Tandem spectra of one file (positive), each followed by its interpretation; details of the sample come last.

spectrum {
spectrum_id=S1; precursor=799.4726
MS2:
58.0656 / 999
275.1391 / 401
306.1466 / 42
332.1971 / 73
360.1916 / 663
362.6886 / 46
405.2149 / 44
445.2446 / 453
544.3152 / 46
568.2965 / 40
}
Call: Unknown. It comes off at 591 s.

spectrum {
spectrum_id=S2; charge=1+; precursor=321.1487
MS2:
91.0542 / 61 (C7H7+)
203.1063 / 80 (C13H15O2+)
211.0755 / 113 (C14H11O2+)
215.1064 / 83 (C14H15O2+)
237.0912 / 63 (C16H13O2+ loss of C5H8O)
243.1012 / 377 (C15H15O3+ loss of C6H6)
253.0855 / 88 (C16H13O3+ loss of C5H8)
267.1015 / 293 (C17H15O3+ loss of C4H6)
279.1018 / 73 (C18H15O3+ loss of C3H6)
321.1483 / 999 (C21H21O3+ precursor)
}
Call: Ion formula C21H21O3+; adduct and structure open. It comes off at 614 s.

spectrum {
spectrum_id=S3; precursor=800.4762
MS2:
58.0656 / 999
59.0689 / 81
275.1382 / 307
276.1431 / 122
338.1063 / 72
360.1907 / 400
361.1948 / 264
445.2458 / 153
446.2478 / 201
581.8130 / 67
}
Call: No confident match or formula. It comes off at 592 s.

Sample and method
Instrument: Q Exactive
Preparation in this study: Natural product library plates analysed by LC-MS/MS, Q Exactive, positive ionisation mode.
Method: Q Exactive, positive mode
Material: natural product library plate
Dataset: NIH NPAC ACONN Natural Products - Q-Exactive - Positive
Keywords: Natural Products
